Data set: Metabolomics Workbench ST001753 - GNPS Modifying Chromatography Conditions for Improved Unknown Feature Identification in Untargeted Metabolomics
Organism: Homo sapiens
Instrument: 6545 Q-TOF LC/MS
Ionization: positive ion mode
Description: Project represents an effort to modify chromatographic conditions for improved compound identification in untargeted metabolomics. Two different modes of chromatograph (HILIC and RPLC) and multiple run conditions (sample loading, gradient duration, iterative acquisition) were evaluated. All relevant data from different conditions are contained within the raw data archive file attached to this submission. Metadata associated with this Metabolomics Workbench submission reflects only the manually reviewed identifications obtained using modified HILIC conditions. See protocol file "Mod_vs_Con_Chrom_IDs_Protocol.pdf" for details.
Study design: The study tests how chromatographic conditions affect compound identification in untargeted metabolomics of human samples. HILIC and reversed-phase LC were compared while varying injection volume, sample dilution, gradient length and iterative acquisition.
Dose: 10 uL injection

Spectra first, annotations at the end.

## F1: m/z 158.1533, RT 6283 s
158.1516(21%)
70.0652(43%) C4H8N+
57.0694(88%) C4H9+
46.0294(100%) CH4NO+
41.0388(55%) C3H5+
## F2: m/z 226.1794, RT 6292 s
114.0922(68%) C6H12NO+
107.0831(53%)
100.0768(50%)
95.0843(63%)
93.0686(53%)
81.0696(72%) C6H9+
72.0444(41%) C3H6NO+
69.0694(83%) C5H9+
67.0552(81%) C5H7+
57.0702(47%) C4H9+
55.0546(100%) C4H7+
55.0188(44%) C3H3O+
43.0546(60%) C3H7+
43.0185(48%) C2H3O+
## F3: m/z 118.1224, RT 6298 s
118.1221(26%) C6H16NO+ precursor
115.0531(3%)
100.1115(49%) C6H14N+
74.0966(19%) C4H12N+
72.0812(100%) C4H10N+
70.0636(3%)
59.0728(31%)
58.0651(57%) C3H8N+
46.0660(16%) C2H8N+
45.0340(33%) C2H5O+
44.0501(71%) C2H6N+
42.0349(3%)
## F4: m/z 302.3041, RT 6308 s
302.3052(100%) C18H40NO2+ precursor
284.9831(1%)
256.2555(2%)
141.0544(4%)
113.9921(1%)
109.0998(1%)
106.0861(11%)
88.0756(21%)
73.0291(9%) C3H5O2+
71.0847(2%) C5H11+
70.0642(7%)
61.0285(2%) C2H5O2+
45.0314(3%)
43.0171(5%) C2H3O+
## F5: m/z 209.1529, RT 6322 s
165.1145(16%)
163.1109(21%) C11H15O+
150.1340(20%)
149.1310(13%)
133.1006(14%) C10H13+
124.1096(20%)
112.1108(17%)
93.0698(13%) C7H9+
91.0545(28%) C7H7+
83.0489(18%) C5H7O+
81.0702(100%) C6H9+
79.0564(25%)
67.0547(36%) C5H7+
55.0182(19%) C3H3O+
## F6: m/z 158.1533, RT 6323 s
158.1523(34%) C9H20NO+ precursor
116.1394(2%)
116.1051(42%)
102.0885(33%)
58.0289(14%) C2H4NO+
57.0692(100%) C4H9+
46.0661(28%) C2H8N+
46.0289(84%) CH4NO+
43.0537(44%) C3H7+
41.0647(3%)
41.0392(68%) C3H5+
## F7: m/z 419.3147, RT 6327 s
345.1474(3%)
227.0671(10%)
150.0228(9%)
149.0233(65%) C8H5O3+
137.0545(3%)
111.1150(3%)
99.0431(8%)
85.1014(31%) C6H13+
81.0709(10%)
72.0882(5%)
71.0853(85%) C5H11+
65.0381(6%) C5H5+
57.0699(100%) C4H9+
43.0541(12%)
## F8: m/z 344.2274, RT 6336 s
327.2017(11%) C14H31O8+
283.1754(10%) C12H27O7+ (piece *OCCOCCOCCOCCOCCOCCO)
272.2594(7%)
191.1440(5%)
133.0871(49%)
115.0543(8%) C9H7+
113.0604(16%) C6H9O2+
107.0839(8%)
106.0858(12%)
89.0598(100%) C4H9O2+ (piece *CCOCCO)
73.0630(8%)
58.0655(4%)
45.0418(46%)
45.0343(89%) C2H5O+
## F9: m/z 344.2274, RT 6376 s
327.1981(9%)
256.0281(10%)
255.2297(17%)
210.1841(10%) C13H24NO+
177.1149(17%) C11H15NO+•
155.0677(14%)
133.0857(93%) C6H13O3+ (piece *CCOCCOCCO)
115.8785(6%)
115.0549(14%) C9H7+
111.0772(7%)
89.0603(100%) C4H9O2+ (piece *CCOCCO)
87.0432(9%) C4H7O2+
45.0444(46%)
45.0342(96%) C2H5O+
## F10: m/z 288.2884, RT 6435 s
288.2876(100%) C17H38NO2+ precursor
260.1511(12%)
246.1308(8%)
242.1914(9%)
215.1263(8%)
144.9827(10%)
106.0864(21%) C4H12NO2+
88.0774(14%)
85.1013(39%) C6H13+
73.0293(13%) C3H5O2+
71.0854(22%) C5H11+
57.0695(48%) C4H9+
45.0448(21%)
45.0345(12%) C2H5O+
## F11: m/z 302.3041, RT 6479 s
302.3043(100%) C18H40NO2+ precursor
284.2910(7%)
242.1478(1%)
230.2523(5%)
199.0118(4%)
144.0995(4%)
113.0598(2%)
106.0855(11%) C4H12NO2+
97.0621(2%)
88.0753(30%) C4H10NO+
71.0864(2%) C5H11+
57.0704(2%) C4H9+
45.0443(6%)
44.0501(6%) C2H6N+
## F12: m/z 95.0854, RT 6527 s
95.0856(14%) C7H11+ precursor
80.0613(18%)
79.0539(24%) C6H7+
78.0562(3%)
78.0338(24%)
68.0484(49%)
67.0539(100%) C5H7+
67.0297(29%)
65.0392(31%) C5H5+
55.0547(97%) C4H7+
53.0395(35%) C4H5+
53.0010(5%)
51.0225(24%) C4H3+
41.0391(33%) C3H5+
## F13: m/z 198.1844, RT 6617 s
123.1142(47%)
116.1073(63%) C6H14NO+
110.0949(30%)
99.0424(34%)
97.1006(36%) C7H13+
86.0610(50%) C4H8NO+
83.0852(71%) C6H11+
83.0476(50%)
82.0735(37%)
57.0342(46%) C3H5O+
55.0537(65%) C4H7+
44.0131(50%) CH2NO+
43.0541(100%) C3H7+
41.0390(34%) C3H5+
## F14: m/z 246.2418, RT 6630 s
246.2414(100%) C14H32NO2+ precursor
228.2294(24%)
217.1265(8%)
189.1130(17%)
184.1682(13%) C11H22NO+
124.0844(39%)
115.0516(8%)
106.0862(10%)
95.0842(10%)
70.0647(52%)
57.0697(14%) C4H9+
44.0504(13%)
43.0546(22%) C3H7+
42.0348(12%)
## F15: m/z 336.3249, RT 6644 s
320.2958(19%) C21H38NO+
257.1921(26%)
153.1269(22%) C10H17O+
140.1431(15%) C9H18N+
128.1156(25%)
128.1021(22%)
95.0859(21%) C7H11+
83.0859(34%) C6H11+
81.0702(100%) C6H9+
71.0848(24%) C5H11+
69.0690(15%) C5H9+
67.0534(60%) C5H7+
55.0537(25%) C4H7+
43.0177(50%) C2H3O+
## F16: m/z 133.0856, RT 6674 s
89.0603(9%) C4H9O2+
77.0372(4%)
65.0395(9%) C5H5+
64.9289(10%)
62.9273(4%)
59.0686(16%)
45.0340(100%) C2H5O+
## F17: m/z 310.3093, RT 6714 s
219.0999(19%)
177.1612(22%)
112.0839(23%)
100.0737(31%)
97.1014(43%) C7H13+
86.0595(19%) C4H8NO+
83.0856(100%) C6H11+
81.0704(45%) C6H9+
72.0816(24%) C4H10N+
71.0858(30%) C5H11+
69.0702(41%) C5H9+
69.0325(32%) C4H5O+
57.0695(21%) C4H9+
43.0537(22%) C3H7+
## F18: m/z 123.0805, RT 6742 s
106.0525(15%)
95.0475(39%)
79.0534(49%) C6H7+
79.0163(45%)
77.0592(3%)
77.0386(40%) C6H5+
65.0704(2%)
65.0379(34%) C5H5+
55.0541(23%) C4H7+
43.0431(3%)
43.0184(100%) C2H3O+
## F19: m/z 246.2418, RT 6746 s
246.2420(100%) C14H32NO2+ precursor
228.2283(15%)
228.1959(6%)
202.2147(16%)
187.1409(2%)
164.0867(10%)
124.0863(38%)
106.0857(16%) C4H12NO2+
98.1044(4%)
88.0759(55%) C4H10NO+
42.0340(42%) C2H4N+
41.0386(12%) C3H5+
## F20: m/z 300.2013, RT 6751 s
283.1783(5%)
282.2690(7%)
210.1824(4%)
194.1593(8%)
150.0905(4%) C9H12NO+
133.0860(23%) C6H13O3+
123.0818(6%)
111.1163(13%) C8H15+
102.1247(3%)
97.0988(4%)
89.0601(100%) C4H9O2+
83.0865(11%) C6H11+
72.0443(27%)
45.0340(73%) C2H5O+
## F21: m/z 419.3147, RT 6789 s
406.4324(3%)
229.0452(14%)
177.1380(19%)
149.0222(68%) C8H5O3+
128.0704(27%)
121.0950(8%)
109.1227(4%)
109.1001(29%) C8H13+
100.1114(17%)
71.0853(100%) C5H11+
58.9414(5%)
57.0708(26%) C4H9+
45.0438(22%)
## F22: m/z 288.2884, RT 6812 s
288.2883(100%) C17H38NO2+ precursor
271.2418(3%)
228.1238(5%)
137.0939(12%)
116.0703(9%)
113.0963(3%) C7H13O+
106.0865(19%)
89.0597(8%)
88.0762(19%)
71.0864(26%) C5H11+
70.0639(9%)
57.0693(8%) C4H9+
43.0542(6%) C3H7+
41.0379(9%) C3H5+

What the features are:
F1 (158.1533): Ion C9H20NO+, likely [M+H]+ of C9H19NO; structure open. Confidence 0.95.
F2 (226.1794): Ion C13H24NO2+, likely [M+H]+ of C13H23NO2; structure open. Confidence 0.84.
F3 (118.1224): [M+H]+ of N,N-Diethylethanolamine (C6H15NO); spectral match. CCN(CC)CCO
F4 (302.3041): Ion formula C18H40NO2+; adduct and structure open. Class: Fatty Acyls.
F5 (209.1529): Ion formula C13H21O2+; adduct and structure open.
F6 (158.1533): Ion C9H20NO+, likely [M+H]+ of C9H19NO; structure open.
F7 (419.3147): Neutral formula C26H42O4 ([M+H]+); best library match Diisononyl phthalate, SMILES CC(C)CCCCCCOC(=O)c1ccccc1C(=O)OCCCCCCC(C)C. Ambiguous: Bis(3,5,5-trimethylhexyl) phthalate (CC(CCOC(=O)c1ccccc1C(=O)OCCC(C)CC(C)(C)C)CC(C)(C)C) fits too.
F8 (344.2274): Best structure, with high confidence: heptaethylene glycol, OCCOCCOCCOCCOCCOCCOCCO (C14H30O8, [M+NH4]+).
Candidates for C14H30O8 [M+NH4]+, with the chance of each: 0.94 heptaethylene glycol, OCCOCCOCCOCCOCCOCCOCCO; 0.06 other
F9 (344.2274): Best structure, with high confidence: heptaethylene glycol, OCCOCCOCCOCCOCCOCCOCCO (C14H30O8, [M+NH4]+). Class: Organooxygen compounds.
Candidates for C14H30O8 [M+NH4]+, with the chance of each: 0.95 heptaethylene glycol, OCCOCCOCCOCCOCCOCCOCCO; 0.05 other
F10 (288.2884): Ion formula C17H38NO2+; adduct and structure open. Confidence 0.94.
Candidates for C17H34O2 [M+NH4]+, with the chance of each: 0.30 FA 17:0, CCCCCCCCCCCCCCCCC(=O)O; 0.24 Methyl hexadecanoate, CCCCCCCCCCCCCCCC(=O)OC; 0.46 other
F11 (302.3041): Ion formula C18H40NO2+; adduct and structure open.
Candidates, with the chance of each: 0.30 stearic acid, CCCCCCCCCCCCCCCCCC(=O)O as [M+NH4]+; 0.08 2,2'-(Tetradecylimino)diethanol, CCCCCCCCCCCCCCN(CCO)CCO as [M+H]+; 0.62 other
F12 (95.0854): Ion formula C7H11+; adduct and structure open. Confidence 0.92.
F13 (198.1844): Ion C12H24NO+, likely [M+H]+ of C12H23NO; structure open.
Candidates for C12H23NO [M+H]+, with the chance of each: 0.48 Azacyclotridecan-2-one, O=C1CCCCCCCCCCCN1; 0.52 other
F14 (246.2418): Ion formula C14H32NO2+; adduct and structure open.
F15 (336.3249): Ion formula C22H42NO+; adduct and structure open.
F16 (133.0856): Ion formula C6H13O3+; adduct and structure open. May be an in-source fragment.
F17 (310.3093): Ion formula C20H40NO+; adduct and structure open.
F18 (123.0805): Ion formula C8H11O+; adduct and structure open. Confidence 0.91.
Candidates for C8H10O [M+H]+, with the chance of each: 0.27 octa-3,5,7-trien-2-one, C=CC=CC=CC(C)=O; 0.05 1-[(1R,5S,6R)-6-bicyclo[3.1.0]hex-2-enyl]ethanone, CC(=O)C1C2C=CCC21; 0.04 1-cyclohexa-1,4-dien-1-ylethanone, CC(=O)C1=CCC=CC1; 0.64 other
F19 (246.2418): Ion C14H32NO2+, likely [M+H]+ of C14H31NO2; structure open.
Candidates, with the chance of each: 0.34 2-[decyl(2-hydroxyethyl)amino]ethanol, CCCCCCCCCCN(CCO)CCO as [M+H]+; 0.32 Myristic acid, CCCCCCCCCCCCCC(=O)O as [M+NH4]+; 0.34 other
F20 (300.2013): Ion formula C12H30NO7+; adduct and structure open. Confidence 0.91.
F21 (419.3147): Ion C26H43O4+, likely [M+H]+ of C26H42O4; structure open. Confidence 0.95.
Candidates for C26H42O4 [M+H]+, with the chance of each: 0.39 Maxacalcitol, C=C1C(=CC=C2CCCC3(C)C2CCC3C(C)OCCC(C)(C)O)CC(O)CC1O; 0.06 Octyl decyl phthalate, CCCCCCCCCCOC(=O)c1ccccc1C(=O)OCCCCCCCC; 0.06 Diisononyl phthalate, CC(C)CCCCCCOC(=O)c1ccccc1C(=O)OCCCCCCC(C)C; 0.49 other
F22 (288.2884): Ion formula C17H38NO2+; adduct and structure open. Confidence 0.99.
